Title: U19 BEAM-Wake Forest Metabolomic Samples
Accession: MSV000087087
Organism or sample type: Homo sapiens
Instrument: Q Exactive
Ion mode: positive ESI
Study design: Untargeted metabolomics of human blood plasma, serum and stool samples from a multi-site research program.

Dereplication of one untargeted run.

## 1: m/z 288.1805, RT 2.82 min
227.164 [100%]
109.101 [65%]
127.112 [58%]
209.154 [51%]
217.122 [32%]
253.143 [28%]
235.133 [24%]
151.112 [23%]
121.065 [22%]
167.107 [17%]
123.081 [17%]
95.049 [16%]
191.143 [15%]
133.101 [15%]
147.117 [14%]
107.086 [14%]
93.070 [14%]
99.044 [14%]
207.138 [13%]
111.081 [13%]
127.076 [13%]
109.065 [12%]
Ion formula C14H26NO5+; adduct and structure open. (p = 0.99).
Peaks: 253.143 C14H21O4+ (loss of H2O + NH3); 235.133 C14H19O3+ (loss of 2 H2O + NH3); 227.164 C13H23O3+ (loss of CH3NO2); 217.122 C14H17O2+ (loss of H9NO3); 209.154 C13H21O2+ (loss of CH5NO3); 207.138 C13H19O2+ (loss of CH7NO3); 191.143 C13H19O+ (loss of CH7NO4); 167.107 C10H15O2+ (loss of C4H11NO3); 151.112 C10H15O+ (loss of C4H11NO4); 147.117 C11H15+ (loss of C3H11NO5); 133.101 C10H13+ (loss of C4H13NO5); 127.112 C8H15O+ (loss of C6H11NO4); 127.076 C7H11O2+ (loss of C7H15NO3); 123.081 C8H11O+ (loss of C6H15NO4); 121.065 C8H9O+ (loss of C6H17NO4); 111.081 C7H11O+ (loss of C7H15NO4); 109.101 C8H13+ (loss of C6H13NO5); 109.065 C7H9O+ (loss of C7H17NO4); 107.086 C8H11+ (loss of C6H15NO5); 99.044 C5H7O2+ (loss of C9H19NO3); 95.049 C6H7O+ (loss of C8H19NO4); 93.070 C7H9+ (loss of C7H17NO5)

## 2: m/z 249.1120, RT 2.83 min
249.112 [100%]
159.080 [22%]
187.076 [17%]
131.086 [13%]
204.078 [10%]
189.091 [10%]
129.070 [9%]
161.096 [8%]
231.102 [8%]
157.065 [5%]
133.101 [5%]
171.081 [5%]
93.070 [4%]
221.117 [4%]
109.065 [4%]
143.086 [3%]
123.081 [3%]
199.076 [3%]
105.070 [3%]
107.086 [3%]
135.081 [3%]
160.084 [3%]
Ion formula C14H17O4+; adduct and structure open. (p = 1.00).
Peaks: 249.112 C14H17O4+ precursor; 231.102 C14H15O3+ (loss of H2O); 221.117 C13H17O3+ (loss of CO); 204.078 C12H12O3+•; 199.076 C13H11O2+ (loss of CH6O2); 189.091 C12H13O2+ (loss of C2H4O2); 187.076 C12H11O2+ (loss of C2H6O2); 171.081 C12H11O+ (loss of C2H6O3); 161.096 C11H13O+ (loss of C3H4O3); 159.080 C11H11O+ (loss of C3H6O3); 157.065 C11H9O+ (loss of C3H8O3); 143.086 C11H11+ (loss of C3H6O4); 135.081 C9H11O+ (loss of C5H6O3); 133.101 C10H13+ (loss of C4H4O4); 131.086 C10H11+ (loss of C4H6O4); 129.070 C10H9+ (loss of C4H8O4); 123.081 C8H11O+ (loss of C6H6O3); 109.065 C7H9O+ (loss of C7H8O3); 107.086 C8H11+ (loss of C6H6O4); 105.070 C8H9+ (loss of C6H8O4); 93.070 C7H9+ (loss of C7H8O4)

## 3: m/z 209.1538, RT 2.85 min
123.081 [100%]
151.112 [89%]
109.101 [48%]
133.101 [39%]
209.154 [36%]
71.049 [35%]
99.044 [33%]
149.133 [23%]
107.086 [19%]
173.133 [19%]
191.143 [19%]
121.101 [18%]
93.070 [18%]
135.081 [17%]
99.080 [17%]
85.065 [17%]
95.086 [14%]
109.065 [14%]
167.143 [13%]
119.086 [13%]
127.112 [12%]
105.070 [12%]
Ion formula C13H21O2+; adduct and structure open. (p = 1.00) Co-elutes with 1, which gives this ion as a fragment: possibly formed in the source.
Peaks: 209.154 C13H21O2+ precursor; 191.143 C13H19O+ (loss of H2O); 173.133 C13H17+ (loss of 2 H2O); 167.143 C11H19O+ (loss of C2H2O); 151.112 C10H15O+ (loss of C3H6O); 149.133 C11H17+ (loss of C2H4O2); 135.081 C9H11O+ (loss of C4H10O); 133.101 C10H13+ (loss of C3H8O2); 127.112 C8H15O+ (loss of C5H6O); 123.081 C8H11O+ (loss of C5H10O); 121.101 C9H13+ (loss of C4H8O2); 119.086 C9H11+ (loss of C4H10O2); 109.101 C8H13+ (loss of C5H8O2); 109.065 C7H9O+ (loss of C6H12O); 107.086 C8H11+ (loss of C5H10O2); 105.070 C8H9+ (loss of C5H12O2); 99.080 C6H11O+ (loss of C7H10O); 99.044 C5H7O2+ (loss of C8H14); 95.086 C7H11+ (loss of C6H10O2); 93.070 C7H9+ (loss of C6H12O2); 85.065 C5H9O+ (loss of C8H12O); 71.049 C4H7O+ (loss of C9H14O)

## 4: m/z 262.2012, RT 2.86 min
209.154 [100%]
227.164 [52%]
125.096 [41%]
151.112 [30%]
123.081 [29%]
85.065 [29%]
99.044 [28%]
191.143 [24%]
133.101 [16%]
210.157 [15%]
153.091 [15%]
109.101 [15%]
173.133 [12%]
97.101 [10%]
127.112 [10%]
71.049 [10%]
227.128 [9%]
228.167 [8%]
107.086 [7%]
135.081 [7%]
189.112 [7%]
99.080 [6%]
Likely formula C13H24O4 ([M+NH4]+, ion C13H28NO4+). (p = 0.94).
Peaks: 227.164 C13H23O3+ (loss of H2O + NH3); 209.154 C13H21O2+ (loss of 2 H2O + NH3); 191.143 C13H19O+ (loss of H9NO3); 189.112 C9H17O4+ (loss of C4H11N); 173.133 C13H17+ (loss of H11NO4); 151.112 C10H15O+ (loss of C3H13NO3); 135.081 C9H11O+ (loss of C4H17NO3); 133.101 C10H13+ (loss of C3H15NO4); 127.112 C8H15O+ (loss of C5H13NO3); 125.096 C8H13O+ (loss of C5H15NO3); 123.081 C8H11O+ (loss of C5H17NO3); 109.101 C8H13+ (loss of C5H15NO4); 107.086 C8H11+ (loss of C5H17NO4); 99.080 C6H11O+ (loss of C7H17NO3); 99.044 C5H7O2+ (loss of C8H21NO2); 97.101 C7H13+ (loss of C6H15NO4); 85.065 C5H9O+ (loss of C8H19NO3); 71.049 C4H7O+ (loss of C9H21NO3)

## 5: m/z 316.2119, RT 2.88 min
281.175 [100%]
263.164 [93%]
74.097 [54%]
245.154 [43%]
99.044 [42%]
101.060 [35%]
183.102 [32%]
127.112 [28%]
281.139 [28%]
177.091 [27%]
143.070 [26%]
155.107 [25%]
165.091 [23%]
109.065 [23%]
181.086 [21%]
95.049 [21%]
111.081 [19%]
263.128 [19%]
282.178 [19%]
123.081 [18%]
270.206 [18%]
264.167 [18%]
Ion formula C16H30NO5+; adduct and structure open. (p = 0.99).
Peaks: 281.175 C16H25O4+ (loss of H2O + NH3); 270.206 C15H28NO3+ (loss of CH2O2); 263.164 C16H23O3+ (loss of 2 H2O + NH3); 245.154 C16H21O2+ (loss of H9NO3); 183.102 C10H15O3+ (loss of C6H15NO2); 165.091 C10H13O2+ (loss of C6H17NO3); 155.107 C9H15O2+ (loss of C7H15NO3); 143.070 C7H11O3+ (loss of C9H19NO2); 127.112 C8H15O+ (loss of C8H15NO4); 123.081 C8H11O+ (loss of C8H19NO4); 111.081 C7H11O+; 109.065 C7H9O+; 101.060 C5H9O2+; 99.044 C5H7O2+; 95.049 C6H7O+

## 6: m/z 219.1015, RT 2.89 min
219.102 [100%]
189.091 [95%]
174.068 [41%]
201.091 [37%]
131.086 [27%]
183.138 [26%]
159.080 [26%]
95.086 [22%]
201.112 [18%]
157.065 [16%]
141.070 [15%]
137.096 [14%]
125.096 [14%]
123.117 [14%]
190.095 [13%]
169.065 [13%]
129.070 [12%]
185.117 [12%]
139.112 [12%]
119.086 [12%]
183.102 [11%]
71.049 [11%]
Ion formula C13H15O3+; adduct and structure open. (p = 1.00).
Peaks: 219.102 C13H15O3+ precursor; 201.091 C13H13O2+ (loss of H2O); 189.091 C12H13O2+ (loss of CH2O); 174.068 C11H10O2+•; 169.065 C12H9O+ (loss of CH6O2); 159.080 C11H11O+ (loss of C2H4O2); 157.065 C11H9O+ (loss of C2H6O2); 141.070 C11H9+ (loss of C2H6O3); 137.096 C9H13O+ (loss of C4H2O2); 131.086 C10H11+ (loss of C3H4O3); 129.070 C10H9+ (loss of C3H6O3); 119.086 C9H11+ (loss of C4H4O3); 95.086 C7H11+ (loss of C6H4O3); 71.049 C4H7O+ (loss of C9H8O2)

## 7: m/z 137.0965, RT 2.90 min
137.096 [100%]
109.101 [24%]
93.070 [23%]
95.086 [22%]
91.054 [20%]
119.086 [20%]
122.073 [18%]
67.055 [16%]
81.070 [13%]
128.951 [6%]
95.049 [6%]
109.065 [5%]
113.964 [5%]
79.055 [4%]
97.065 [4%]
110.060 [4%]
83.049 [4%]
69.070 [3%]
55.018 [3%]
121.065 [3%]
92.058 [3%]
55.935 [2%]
Ion formula C9H13O+; adduct and structure open. (p = 1.00).
Peaks: 137.096 C9H13O+ precursor; 122.073 C8H10O+•; 121.065 C8H9O+ (loss of CH4); 119.086 C9H11+ (loss of H2O); 109.101 C8H13+ (loss of CO); 109.065 C7H9O+ (loss of C2H4); 97.065 C6H9O+ (loss of C3H4); 95.086 C7H11+ (loss of C2H2O); 95.049 C6H7O+ (loss of C3H6); 93.070 C7H9+ (loss of C2H4O); 91.054 C7H7+ (loss of C2H6O); 83.049 C5H7O+ (loss of C4H6); 81.070 C6H9+ (loss of C3H4O); 79.055 C6H7+ (loss of C3H6O); 69.070 C5H9+ (loss of C4H4O); 67.055 C5H7+ (loss of C4H6O); 55.018 C3H3O+ (loss of C6H10)

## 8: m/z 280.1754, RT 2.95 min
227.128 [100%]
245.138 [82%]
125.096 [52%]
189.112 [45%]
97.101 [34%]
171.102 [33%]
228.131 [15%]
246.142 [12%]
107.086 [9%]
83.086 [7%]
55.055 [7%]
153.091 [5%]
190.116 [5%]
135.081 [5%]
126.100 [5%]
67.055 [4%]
Likely formula C12H22O6 ([M+NH4]+, ion C12H26NO6+). (p = 1.00).
Peaks: 245.138 C12H21O5+ (loss of H2O + NH3); 227.128 C12H19O4+ (loss of 2 H2O + NH3); 189.112 C9H17O4+ (loss of C3H9NO2); 171.102 C9H15O3+ (loss of C3H11NO3); 153.091 C9H13O2+ (loss of C3H13NO4); 135.081 C9H11O+ (loss of C3H15NO5); 125.096 C8H13O+ (loss of C4H13NO5); 107.086 C8H11+ (loss of C4H15NO6); 97.101 C7H13+ (loss of C5H13NO6); 83.086 C6H11+ (loss of C6H15NO6); 67.055 C5H7+; 55.055 C4H7+

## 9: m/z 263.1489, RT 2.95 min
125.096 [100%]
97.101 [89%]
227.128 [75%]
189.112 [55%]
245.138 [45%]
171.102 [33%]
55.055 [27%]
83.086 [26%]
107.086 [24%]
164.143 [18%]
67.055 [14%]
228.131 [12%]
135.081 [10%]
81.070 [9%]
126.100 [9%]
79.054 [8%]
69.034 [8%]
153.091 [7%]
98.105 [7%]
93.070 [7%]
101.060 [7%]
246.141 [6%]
[M+H]+ of C12H22O6. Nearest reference: MG 9:1;O2; the fit is partial.
Peaks: 245.138 C12H21O5+ (loss of H2O); 227.128 C12H19O4+ (loss of 2 H2O); 189.112 C9H17O4+ (loss of C3H6O2); 171.102 C9H15O3+ (loss of C3H8O3); 153.091 C9H13O2+ (loss of C3H10O4); 135.081 C9H11O+ (loss of C3H12O5); 125.096 C8H13O+ (loss of C4H10O5); 107.086 C8H11+ (loss of C4H12O6); 97.101 C7H13+ (loss of C5H10O6); 93.070 C7H9+ (loss of C5H14O6); 83.086 C6H11+ (loss of C6H12O6); 81.070 C6H9+ (loss of C6H14O6); 79.054 C6H7+ (loss of C6H16O6); 69.034 C4H5O+ (loss of C8H18O5); 67.055 C5H7+ (loss of C7H16O6); 55.055 C4H7+

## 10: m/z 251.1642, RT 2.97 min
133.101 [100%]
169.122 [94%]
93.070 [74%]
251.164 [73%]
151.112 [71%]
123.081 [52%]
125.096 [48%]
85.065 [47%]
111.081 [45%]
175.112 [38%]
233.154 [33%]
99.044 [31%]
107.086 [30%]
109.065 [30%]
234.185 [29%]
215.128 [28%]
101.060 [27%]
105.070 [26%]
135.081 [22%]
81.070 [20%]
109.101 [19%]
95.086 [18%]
Ion formula C15H23O3+; adduct and structure open. (p = 1.00).
Peaks: 251.164 C15H23O3+ precursor; 233.154 C15H21O2+ (loss of H2O); 175.112 C12H15O+ (loss of C3H8O2); 169.122 C10H17O2+ (loss of C5H6O); 151.112 C10H15O+ (loss of C5H8O2); 135.081 C9H11O+ (loss of C6H12O2); 133.101 C10H13+ (loss of C5H10O3); 125.096 C8H13O+ (loss of C7H10O2); 123.081 C8H11O+ (loss of C7H12O2); 111.081 C7H11O+ (loss of C8H12O2); 109.101 C8H13+ (loss of C7H10O3); 109.065 C7H9O+ (loss of C8H14O2); 107.086 C8H11+ (loss of C7H12O3); 105.070 C8H9+ (loss of C7H14O3); 101.060 C5H9O2+ (loss of C10H14O); 99.044 C5H7O2+ (loss of C10H16O); 95.086 C7H11+ (loss of C8H12O3); 93.070 C7H9+ (loss of C8H14O3); 85.065 C5H9O+ (loss of C10H14O2); 81.070 C6H9+ (loss of C9H14O3)

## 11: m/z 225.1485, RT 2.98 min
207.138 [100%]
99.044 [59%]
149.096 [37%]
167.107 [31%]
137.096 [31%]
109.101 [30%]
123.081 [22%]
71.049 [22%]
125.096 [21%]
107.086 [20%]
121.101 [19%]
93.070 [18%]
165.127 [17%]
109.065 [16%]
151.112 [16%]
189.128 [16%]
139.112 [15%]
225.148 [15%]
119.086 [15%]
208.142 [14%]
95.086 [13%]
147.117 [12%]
Ion formula C13H21O3+; adduct and structure open. (p = 1.00).
Peaks: 225.148 C13H21O3+ precursor; 207.138 C13H19O2+ (loss of H2O); 189.128 C13H17O+ (loss of 2 H2O); 167.107 C10H15O2+ (loss of C3H6O); 165.127 C11H17O+ (loss of C2H4O2); 151.112 C10H15O+ (loss of C3H6O2); 149.096 C10H13O+ (loss of C3H8O2); 147.117 C11H15+ (loss of C2H6O3); 139.112 C9H15O+ (loss of C4H6O2); 137.096 C9H13O+ (loss of C4H8O2); 125.096 C8H13O+ (loss of C5H8O2); 123.081 C8H11O+ (loss of C5H10O2); 121.101 C9H13+ (loss of C4H8O3); 119.086 C9H11+ (loss of C4H10O3); 109.101 C8H13+ (loss of C5H8O3); 109.065 C7H9O+ (loss of C6H12O2); 107.086 C8H11+ (loss of C5H10O3); 99.044 C5H7O2+ (loss of C8H14O); 95.086 C7H11+ (loss of C6H10O3); 93.070 C7H9+ (loss of C6H12O3); 71.049 C4H7O+ (loss of C9H14O2)

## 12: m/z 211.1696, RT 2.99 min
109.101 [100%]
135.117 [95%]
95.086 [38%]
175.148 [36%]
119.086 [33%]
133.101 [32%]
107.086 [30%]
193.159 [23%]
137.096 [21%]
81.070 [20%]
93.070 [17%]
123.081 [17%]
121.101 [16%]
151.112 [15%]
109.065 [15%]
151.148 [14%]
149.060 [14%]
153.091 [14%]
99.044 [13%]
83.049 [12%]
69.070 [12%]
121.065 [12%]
Ion formula C13H23O2+; adduct and structure open. (p = 1.00).
Peaks: 193.159 C13H21O+ (loss of H2O); 175.148 C13H19+ (loss of 2 H2O); 153.091 C9H13O2+ (loss of C4H10); 151.148 C11H19+ (loss of C2H4O2); 151.112 C10H15O+ (loss of C3H8O); 137.096 C9H13O+ (loss of C4H10O); 135.117 C10H15+ (loss of C3H8O2); 133.101 C10H13+ (loss of C3H10O2); 123.081 C8H11O+ (loss of C5H12O); 121.101 C9H13+ (loss of C4H10O2); 109.101 C8H13+ (loss of C5H10O2); 109.065 C7H9O+ (loss of C6H14O); 107.086 C8H11+ (loss of C5H12O2); 99.044 C5H7O2+ (loss of C8H16); 95.086 C7H11+ (loss of C6H12O2); 93.070 C7H9+ (loss of C6H14O2); 83.049 C5H7O+ (loss of C8H16O); 81.070 C6H9+ (loss of C7H14O2); 69.070 C5H9+ (loss of C8H14O2)

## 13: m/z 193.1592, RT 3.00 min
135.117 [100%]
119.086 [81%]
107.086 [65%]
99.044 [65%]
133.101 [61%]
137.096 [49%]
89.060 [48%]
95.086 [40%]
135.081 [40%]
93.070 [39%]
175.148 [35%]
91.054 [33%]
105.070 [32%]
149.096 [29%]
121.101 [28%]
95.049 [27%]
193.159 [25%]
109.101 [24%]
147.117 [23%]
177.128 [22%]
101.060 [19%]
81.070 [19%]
Ion formula C13H21O+; adduct and structure open. (p = 1.00) May be an in-source fragment of 12.
Peaks: 193.159 C13H21O+ precursor; 177.128 C12H17O+ (loss of CH4); 175.148 C13H19+ (loss of H2O); 149.096 C10H13O+ (loss of C3H8); 147.117 C11H15+ (loss of C2H6O); 137.096 C9H13O+ (loss of C4H8); 135.117 C10H15+ (loss of C3H6O); 135.081 C9H11O+ (loss of C4H10); 133.101 C10H13+ (loss of C3H8O); 121.101 C9H13+ (loss of C4H8O); 119.086 C9H11+ (loss of C4H10O); 109.101 C8H13+ (loss of C5H8O); 107.086 C8H11+ (loss of C5H10O); 105.070 C8H9+ (loss of C5H12O); 95.086 C7H11+ (loss of C6H10O); 95.049 C6H7O+ (loss of C7H14); 93.070 C7H9+ (loss of C6H12O); 91.054 C7H7+ (loss of C6H14O); 81.070 C6H9+ (loss of C7H12O)

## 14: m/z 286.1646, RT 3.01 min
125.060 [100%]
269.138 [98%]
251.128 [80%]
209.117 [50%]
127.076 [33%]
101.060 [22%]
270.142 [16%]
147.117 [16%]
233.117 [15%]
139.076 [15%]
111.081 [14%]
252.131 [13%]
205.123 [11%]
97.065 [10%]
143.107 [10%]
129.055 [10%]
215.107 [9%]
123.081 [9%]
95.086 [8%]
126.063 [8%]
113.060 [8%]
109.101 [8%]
Likely formula C14H20O5 ([M+NH4]+, ion C14H24NO5+). (p = 0.99).
Peaks: 269.138 C14H21O5+ (loss of NH3); 251.128 C14H19O4+ (loss of H2O + NH3); 233.117 C14H17O3+ (loss of 2 H2O + NH3); 215.107 C14H15O2+ (loss of H9NO3); 209.117 C12H17O3+ (loss of C2H7NO2); 205.123 C13H17O2+ (loss of CH7NO3); 147.117 C11H15+ (loss of C3H9NO5); 143.107 C8H15O2+ (loss of C6H9NO3); 139.076 C8H11O2+ (loss of C6H13NO3); 129.055 C6H9O3+ (loss of C8H15NO2); 127.076 C7H11O2+ (loss of C7H13NO3); 125.060 C7H9O2+ (loss of C7H15NO3); 123.081 C8H11O+ (loss of C6H13NO4); 113.060 C6H9O2+ (loss of C8H15NO3); 111.081 C7H11O+ (loss of C7H13NO4); 109.101 C8H13+ (loss of C6H11NO5); 101.060 C5H9O2+ (loss of C9H15NO3); 97.065 C6H9O+ (loss of C8H15NO4); 95.086 C7H11+ (loss of C7H13NO5)

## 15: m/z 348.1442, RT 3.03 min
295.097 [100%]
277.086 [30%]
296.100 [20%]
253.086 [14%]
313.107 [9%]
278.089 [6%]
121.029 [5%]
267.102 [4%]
Likely formula C18H18O6 ([M+NH4]+, ion C18H22NO6+). (p = 0.98).
Chance of each structure for C18H18O6 [M+NH4]+: O=C(O)CCc1ccc(Oc2cc(CCC(=O)O)ccc2O)cc1: 0.09; O=C(O)CCc1ccc(O)c(-c2cc(CCC(=O)O)ccc2O)c1: 0.08; O=C(O)CC(c1cccc(O)c1)C(CC(=O)O)c1cccc(O)c1 (in silico): 0.03; not listed: 0.80
Peaks: 313.107 C18H17O5+ (loss of H2O + NH3); 295.097 C18H15O4+ (loss of 2 H2O + NH3); 277.086 C18H13O3+ (loss of H9NO3); 267.102 C17H15O3+ (loss of CH7NO3); 253.086 C16H13O3+ (loss of C2H9NO3); 121.029 C7H5O2+

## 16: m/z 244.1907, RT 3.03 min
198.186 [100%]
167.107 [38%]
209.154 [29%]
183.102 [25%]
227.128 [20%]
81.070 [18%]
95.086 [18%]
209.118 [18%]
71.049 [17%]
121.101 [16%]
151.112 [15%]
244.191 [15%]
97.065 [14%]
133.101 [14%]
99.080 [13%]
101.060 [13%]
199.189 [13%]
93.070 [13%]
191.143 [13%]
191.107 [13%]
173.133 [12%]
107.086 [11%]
Ion formula C13H26NO3+; adduct and structure open. (p = 0.99).
Peaks: 244.191 C13H26NO3+ precursor; 209.154 C13H21O2+ (loss of H2O + NH3); 198.186 C12H24NO+ (loss of CH2O2); 191.143 C13H19O+ (loss of 2 H2O + NH3); 173.133 C13H17+ (loss of H9NO3); 167.107 C10H15O2+ (loss of C3H11NO); 151.112 C10H15O+ (loss of C3H11NO2); 133.101 C10H13+ (loss of C3H13NO3); 121.101 C9H13+ (loss of C4H13NO3); 107.086 C8H11+ (loss of C5H15NO3); 101.060 C5H9O2+ (loss of C8H17NO); 99.080 C6H11O+ (loss of C7H15NO2); 97.065 C6H9O+ (loss of C7H17NO2); 95.086 C7H11+ (loss of C6H15NO3); 93.070 C7H9+ (loss of C6H17NO3); 81.070 C6H9+ (loss of C7H17NO3); 71.049 C4H7O+ (loss of C9H19NO2)

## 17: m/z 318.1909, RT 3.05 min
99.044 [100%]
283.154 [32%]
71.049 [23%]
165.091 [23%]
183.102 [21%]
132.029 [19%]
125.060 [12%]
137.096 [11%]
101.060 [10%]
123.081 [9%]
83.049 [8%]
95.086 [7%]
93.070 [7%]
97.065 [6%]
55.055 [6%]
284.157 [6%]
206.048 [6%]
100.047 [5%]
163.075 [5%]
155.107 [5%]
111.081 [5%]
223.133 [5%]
Likely formula C15H24O6 ([M+NH4]+, ion C15H28NO6+). (p = 0.93).
Peaks: 283.154 C15H23O5+ (loss of H2O + NH3); 223.133 C13H19O3+ (loss of C2H9NO3); 183.102 C10H15O3+ (loss of C5H13NO3); 165.091 C10H13O2+ (loss of C5H15NO4); 163.075 C10H11O2+ (loss of C5H17NO4); 155.107 C9H15O2+ (loss of C6H13NO4); 137.096 C9H13O+ (loss of C6H15NO5); 125.060 C7H9O2+ (loss of C8H19NO4); 123.081 C8H11O+ (loss of C7H17NO5); 111.081 C7H11O+; 101.060 C5H9O2+; 99.044 C5H7O2+; 97.065 C6H9O+; 95.086 C7H11+; 93.070 C7H9+; 83.049 C5H7O+; 71.049 C4H7O+; 55.055 C4H7+

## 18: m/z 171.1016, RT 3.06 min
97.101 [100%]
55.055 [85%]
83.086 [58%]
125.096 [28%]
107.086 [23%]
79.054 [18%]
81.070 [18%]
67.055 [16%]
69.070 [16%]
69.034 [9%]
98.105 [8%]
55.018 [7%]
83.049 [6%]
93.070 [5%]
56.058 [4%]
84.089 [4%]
Ion formula C9H15O3+; adduct and structure open. (p = 1.00).
Peaks: 125.096 C8H13O+ (loss of CH2O2); 107.086 C8H11+ (loss of CH2O2 + H2O); 97.101 C7H13+ (loss of C2H2O3); 93.070 C7H9+ (loss of C2H6O3); 83.086 C6H11+ (loss of C3H4O3); 83.049 C5H7O+ (loss of C4H8O2); 81.070 C6H9+ (loss of C3H6O3); 79.054 C6H7+ (loss of C3H8O3); 69.070 C5H9+ (loss of C4H6O3); 69.034 C4H5O+ (loss of C5H10O2); 67.055 C5H7+ (loss of C4H8O3); 55.055 C4H7+ (loss of C5H8O3); 55.018 C3H3O+ (loss of C6H12O2)

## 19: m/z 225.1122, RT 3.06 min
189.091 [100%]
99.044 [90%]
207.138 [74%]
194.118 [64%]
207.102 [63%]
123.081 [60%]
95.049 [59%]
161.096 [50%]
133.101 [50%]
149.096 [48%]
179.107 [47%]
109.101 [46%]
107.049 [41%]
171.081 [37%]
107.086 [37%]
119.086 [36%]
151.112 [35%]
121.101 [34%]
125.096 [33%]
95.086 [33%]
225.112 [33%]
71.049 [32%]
Ion formula C12H17O4+; adduct and structure open. (p = 1.00).
Peaks: 225.112 C12H17O4+ precursor; 207.102 C12H15O3+ (loss of H2O); 189.091 C12H13O2+ (loss of 2 H2O); 179.107 C11H15O2+ (loss of CH2O2); 171.081 C12H11O+ (loss of 3 H2O); 161.096 C11H13O+ (loss of CH2O2 + H2O); 151.112 C10H15O+ (loss of C2H2O3); 149.096 C10H13O+ (loss of C2H4O3); 133.101 C10H13+ (loss of C2H4O4); 125.096 C8H13O+ (loss of C4H4O3); 123.081 C8H11O+ (loss of C4H6O3); 121.101 C9H13+ (loss of C3H4O4); 119.086 C9H11+ (loss of C3H6O4); 109.101 C8H13+ (loss of C4H4O4); 107.086 C8H11+ (loss of C4H6O4); 107.049 C7H7O+ (loss of C5H10O3); 99.044 C5H7O2+ (loss of C7H10O2); 95.086 C7H11+ (loss of C5H6O4); 95.049 C6H7O+ (loss of C6H10O3); 71.049 C4H7O+ (loss of C8H10O3)

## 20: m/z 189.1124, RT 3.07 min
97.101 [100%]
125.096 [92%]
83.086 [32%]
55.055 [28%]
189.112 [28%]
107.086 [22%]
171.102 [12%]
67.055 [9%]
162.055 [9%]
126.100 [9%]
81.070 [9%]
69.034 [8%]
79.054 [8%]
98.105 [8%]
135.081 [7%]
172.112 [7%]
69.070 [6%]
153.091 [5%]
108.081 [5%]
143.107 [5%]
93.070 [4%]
[M+H]+, C9H16O4, C(CCCCC(=O)O)CCC(=O)O, Azelaic acid [level 2].
Peaks: 189.112 C9H17O4+ precursor; 171.102 C9H15O3+ (loss of H2O); 153.091 C9H13O2+ (loss of 2 H2O); 143.107 C8H15O2+ (loss of CH2O2); 135.081 C9H11O+ (loss of 3 H2O); 125.096 C8H13O+ (loss of CH2O2 + H2O); 107.086 C8H11+ (loss of CH6O4); 97.101 C7H13+ (loss of C2H4O4); 93.070 C7H9+ (loss of C2H8O4); 83.086 C6H11+ (loss of C3H6O4); 81.070 C6H9+ (loss of C3H8O4); 79.054 C6H7+ (loss of C3H10O4); 69.070 C5H9+ (loss of C4H8O4); 69.034 C4H5O+ (loss of C5H12O3); 67.055 C5H7+ (loss of C4H10O4); 55.055 C4H7+ (loss of C5H10O4)
